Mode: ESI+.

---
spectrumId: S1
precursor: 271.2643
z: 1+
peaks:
- [271.2633, 100, "C17H35O2+ precursor"]
- [135.1167, 6, "C10H15+"]
- [131.1068, 5, "C7H15O2+"]
- [121.1017, 10, "C9H13+"]
- [117.0914, 28, "C6H13O2+"]
- [111.0811, 5, "C7H11O+"]
- [107.0864, 5, "C8H11+"]
- [103.0759, 35, "C5H11O2+"]
- [97.1020, 15, "C7H13+"]
- [95.0862, 10, "C7H11+"]
- [89.0605, 5]
- [85.1020, 15, "C6H13+"]
- [83.0863, 12, "C6H11+"]
- [81.0707, 6, "C6H9+"]
- [71.0865, 30, "C5H11+"]
- [69.0709, 19, "C5H9+"]
- [57.0709, 52, "C4H9+"]
- [55.0553, 6, "C4H7+"]
ID: C17H35O2+; most likely C17H34O2 as [M+H]+. No structure assigned. Class: Fatty Acyls. tR 3838 s.
Ranked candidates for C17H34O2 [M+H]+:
  Methyl hexadecanoate, CCCCCCCCCCCCCCCC(=O)OC 0.38
  something else 0.62

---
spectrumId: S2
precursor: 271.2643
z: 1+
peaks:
- [271.2631, 100, "C17H35O2+ precursor"]
- [135.1179, 6, "C10H15+"]
- [131.1074, 4, "C7H15O2+"]
- [117.0920, 17, "C6H13O2+"]
- [109.1022, 4, "C8H13+"]
- [107.0865, 5, "C8H11+"]
- [103.0760, 38, "C5H11O2+"]
- [97.1022, 16, "C7H13+"]
- [97.0660, 5, "C6H9O+"]
- [95.0866, 11, "C7H11+"]
- [85.1023, 15, "C6H13+"]
- [83.0867, 14, "C6H11+"]
- [81.0708, 7, "C6H9+"]
- [73.0658, 5, "C4H9O+"]
- [71.0865, 39, "C5H11+"]
- [69.0708, 22, "C5H9+"]
- [57.0710, 48, "C4H9+"]
- [55.0555, 6, "C4H7+"]
ID: C17H35O2+; most likely C17H34O2 as [M+H]+. No structure assigned. Class: Fatty Acyls. tR 3840 s.
Ranked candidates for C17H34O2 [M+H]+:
  Methyl hexadecanoate, CCCCCCCCCCCCCCCC(=O)OC 0.38
  something else 0.62

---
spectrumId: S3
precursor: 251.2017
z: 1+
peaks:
- [251.2006, 100, "C16H27O2+ precursor"]
- [233.1903, 9]
- [205.1952, 11]
- [191.1798, 7, "C14H23+"]
- [167.1070, 6, "C10H15O2+"]
- [149.1327, 13, "C11H17+"]
- [135.1170, 15, "C10H15+"]
- [123.1171, 7, "C9H15+"]
- [121.1016, 13, "C9H13+"]
- [111.0446, 7, "C6H7O2+"]
- [109.1017, 14, "C8H13+"]
- [107.0861, 12, "C8H11+"]
- [95.0862, 11, "C7H11+"]
- [93.0706, 9, "C7H9+"]
- [83.0864, 10, "C6H11+"]
- [81.0707, 11, "C6H9+"]
- [69.0709, 9, "C5H9+"]
- [55.0553, 6, "C4H7+"]
ID: C16H27O2+; most likely C16H26O2 as [M+H]+. No structure assigned. tR 3841 s.
Ranked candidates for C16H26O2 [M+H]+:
  Sclareolide, CC1(C)CCCC2(C)C1CCC1(C)OC(=O)CC12 0.11
  something else 0.89

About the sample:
Source: Streptomyces coelicolor
MS platform: Diones UltiMate 3000
Study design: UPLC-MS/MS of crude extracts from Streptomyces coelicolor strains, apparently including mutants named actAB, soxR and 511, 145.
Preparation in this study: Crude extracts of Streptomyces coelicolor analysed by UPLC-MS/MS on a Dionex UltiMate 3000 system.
Project: Streptomyces data August 2019
